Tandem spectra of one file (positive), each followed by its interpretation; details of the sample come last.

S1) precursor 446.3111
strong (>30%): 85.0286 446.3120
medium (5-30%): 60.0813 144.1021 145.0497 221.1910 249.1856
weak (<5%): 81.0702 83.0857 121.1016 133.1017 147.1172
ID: Likely formula C23H43NO7 ([M+H]+, ion C23H44NO7+). Elutes at 4.4 min.
Peak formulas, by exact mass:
  446.3120 = C23H44NO7+ (precursor)
  221.1910 = C15H25O+
  145.0497 = C6H9O4+
  144.1021 = C7H14NO2+
  85.0286 = C4H5O2+
  60.0813 = C3H10N+

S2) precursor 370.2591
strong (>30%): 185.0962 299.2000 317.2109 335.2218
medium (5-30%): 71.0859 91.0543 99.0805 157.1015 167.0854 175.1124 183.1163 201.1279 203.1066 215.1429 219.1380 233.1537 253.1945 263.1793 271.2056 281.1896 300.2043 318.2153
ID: Likely formula C20H32O5 ([M+NH4]+, ion C20H36NO5+). Elutes at 4.8 min.
Possible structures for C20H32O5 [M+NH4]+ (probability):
  13,14-dihydro-15-keto Prostaglandin E2, CCCCCC(=O)CCC1C(O)CC(=O)C1CC=CCCCC(=O)O (16%)
  none of these (84%)
Peak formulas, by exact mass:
  335.2218 = C20H31O4+ (loss of H2O + NH3)
  317.2109 = C20H29O3+ (loss of 2 H2O + NH3)
  299.2000 = C20H27O2+ (loss of H9NO3)
  281.1896 = C20H25O+ (loss of H11NO4)
  271.2056 = C19H27O+ (loss of CH9NO4)
  253.1945 = C19H25+
  203.1066 = C13H15O2+
  201.1279 = C14H17O+
  185.0962 = C13H13O+
  183.1163 = C14H15+
  175.1124 = C12H15O+
  167.0854 = C13H11+
  157.1015 = C12H13+
  99.0805 = C6H11O+
  91.0543 = C7H7+
  71.0859 = C5H11+

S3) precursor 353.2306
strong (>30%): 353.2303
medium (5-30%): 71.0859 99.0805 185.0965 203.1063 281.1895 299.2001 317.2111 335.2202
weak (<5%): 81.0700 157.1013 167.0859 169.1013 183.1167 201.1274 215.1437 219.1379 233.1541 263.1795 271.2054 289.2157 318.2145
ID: C20H32O5, [M+H]+: 13,14-dihydro-15-keto Prostaglandin D2 or an isomer (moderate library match). C(CCC)CC(=O)CCC1C(=O)CC(O)C1CC=CCCCC(=O)O The spectrum does not separate it from 15-keto Prostaglandin E1 (CCCCCC(=O)C=CC1C(O)CC(=O)C1CCCCCCC(=O)O). Elutes at 4.8 min.
Peak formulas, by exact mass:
  353.2303 = C20H33O5+ (precursor)
  317.2111 = C20H29O3+ (loss of 2 H2O)
  299.2001 = C20H27O2+ (loss of 3 H2O)
  281.1895 = C20H25O+ (loss of H8O4)
  233.1541 = C15H21O2+
  219.1379 = C14H19O2+
  185.0965 = C13H13O+
  183.1167 = C14H15+
  169.1013 = C13H13+
  157.1013 = C12H13+
  99.0805 = C6H11O+
  71.0859 = C5H11+

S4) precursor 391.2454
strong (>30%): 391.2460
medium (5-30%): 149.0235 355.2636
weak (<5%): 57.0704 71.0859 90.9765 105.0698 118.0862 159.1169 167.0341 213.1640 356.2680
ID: Ion formula C21H36NaO5+; adduct and structure open. This ion alone may not settle the call. Elutes at 5.0 min.
Peak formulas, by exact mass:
  391.2460 = C21H36NaO5+ (precursor)
  213.1640 = C16H21+
  167.0341 = C8H7O4+
  149.0235 = C8H5O3+
  71.0859 = C5H11+
  57.0704 = C4H9+

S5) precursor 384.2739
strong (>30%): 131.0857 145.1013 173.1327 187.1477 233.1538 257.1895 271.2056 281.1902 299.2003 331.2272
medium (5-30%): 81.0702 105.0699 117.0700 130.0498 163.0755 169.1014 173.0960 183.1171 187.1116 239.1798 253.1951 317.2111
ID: Ion formula C21H38NO5+; adduct and structure open. Elutes at 5.3 min.
Peak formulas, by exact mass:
  331.2272 = C21H31O3+ (loss of 2 H2O + NH3)
  317.2111 = C20H29O3+ (loss of CH9NO2)
  299.2003 = C20H27O2+ (loss of CH11NO3)
  281.1902 = C20H25O+
  271.2056 = C19H27O+
  257.1895 = C18H25O+
  253.1951 = C19H25+
  239.1798 = C18H23+
  187.1477 = C14H19+
  187.1116 = C13H15O+
  183.1171 = C14H15+
  173.1327 = C13H17+
  173.0960 = C12H13O+
  169.1014 = C13H13+
  163.0755 = C10H11O2+
  145.1013 = C11H13+
  131.0857 = C10H11+
  117.0700 = C9H9+
  105.0699 = C8H9+
  81.0702 = C6H9+

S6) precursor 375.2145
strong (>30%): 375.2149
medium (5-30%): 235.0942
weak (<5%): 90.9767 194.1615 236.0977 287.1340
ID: Likely formula C20H32O5 ([M+Na]+, ion C20H32NaO5+). Elutes at 5.4 min.
Peak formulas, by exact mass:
  375.2149 = C20H32NaO5+ (precursor)
  235.0942 = C11H16NaO4+

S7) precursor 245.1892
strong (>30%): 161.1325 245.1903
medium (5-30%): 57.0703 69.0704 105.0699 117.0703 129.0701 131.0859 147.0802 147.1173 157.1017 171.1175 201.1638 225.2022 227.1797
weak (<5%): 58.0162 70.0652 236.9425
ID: Formula only (level 4): ion C17H25O+; adduct uncertain. Elutes at 5.8 min.
Peak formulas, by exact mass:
  245.1903 = C17H25O+ (precursor)
  227.1797 = C17H23+ (loss of H2O)
  201.1638 = C15H21+ (loss of C2H4O)
  171.1175 = C13H15+ (loss of C4H10O)
  161.1325 = C12H17+ (loss of C5H8O)
  157.1017 = C12H13+ (loss of C5H12O)
  147.1173 = C11H15+ (loss of C6H10O)
  147.0802 = C10H11O+ (loss of C7H14)
  131.0859 = C10H11+
  129.0701 = C10H9+
  117.0703 = C9H9+
  105.0699 = C8H9+
  69.0704 = C5H9+
  57.0703 = C4H9+

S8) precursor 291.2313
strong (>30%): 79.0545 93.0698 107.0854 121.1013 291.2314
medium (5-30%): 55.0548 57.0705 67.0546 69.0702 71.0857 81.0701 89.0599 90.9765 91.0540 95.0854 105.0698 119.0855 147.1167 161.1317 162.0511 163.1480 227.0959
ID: Ion formula C19H31O2+; adduct and structure open. Elutes at 6.4 min.
Peak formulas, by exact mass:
  291.2314 = C19H31O2+ (precursor)
  163.1480 = C12H19+
  161.1317 = C12H17+
  147.1167 = C11H15+
  121.1013 = C9H13+
  119.0855 = C9H11+
  107.0854 = C8H11+
  105.0698 = C8H9+
  95.0854 = C7H11+
  93.0698 = C7H9+
  91.0540 = C7H7+
  81.0701 = C6H9+
  79.0545 = C6H7+
  71.0857 = C5H11+
  69.0702 = C5H9+
  67.0546 = C5H7+
  57.0705 = C4H9+
  55.0548 = C4H7+

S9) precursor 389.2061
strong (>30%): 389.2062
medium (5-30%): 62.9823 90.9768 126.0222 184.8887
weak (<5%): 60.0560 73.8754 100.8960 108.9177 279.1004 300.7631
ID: No confident match or formula. Elutes at 6.5 min.

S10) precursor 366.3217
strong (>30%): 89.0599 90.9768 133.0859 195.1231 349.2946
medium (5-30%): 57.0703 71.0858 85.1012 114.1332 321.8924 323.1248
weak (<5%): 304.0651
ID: Likely formula C19H40O5 ([M+NH4]+, ion C19H44NO5+). Elutes at 6.7 min.
Possible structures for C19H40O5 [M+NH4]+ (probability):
  2-[2-[2-(2-undecoxyethoxy)ethoxy]ethoxy]ethanol, CCCCCCCCCCCOCCOCCOCCOCCO (49%)
  none of these (51%)
Peak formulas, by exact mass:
  349.2946 = C19H41O5+ (loss of NH3)
  195.1231 = C8H19O5+
  85.1012 = C6H13+
  71.0858 = C5H11+
  57.0703 = C4H9+

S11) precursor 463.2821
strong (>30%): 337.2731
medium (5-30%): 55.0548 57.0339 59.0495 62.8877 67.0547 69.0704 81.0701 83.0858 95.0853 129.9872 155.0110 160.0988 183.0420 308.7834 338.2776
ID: Likely formula C23H43O7P ([M+H]+, ion C23H44O7P+). Elutes at 6.8 min.
Possible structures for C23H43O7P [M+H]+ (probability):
  CCCCCC=CCC=CCCCCCCCC(=O)OCC(O)COP(=O)(O)OCC (50%)
  CCCCCC=CCC=CCCCCCCCC(=O)OC(CO)COP(=O)(O)OCC (in silico) (3%)
  none of these (47%)
Peak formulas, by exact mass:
  337.2731 = C21H37O3+
  183.0420 = C5H12O5P+
  155.0110 = C3H8O5P+
  95.0853 = C7H11+
  83.0858 = C6H11+
  81.0701 = C6H9+
  69.0704 = C5H9+
  67.0547 = C5H7+
  59.0495 = C3H7O+
  57.0339 = C3H5O+
  55.0548 = C4H7+
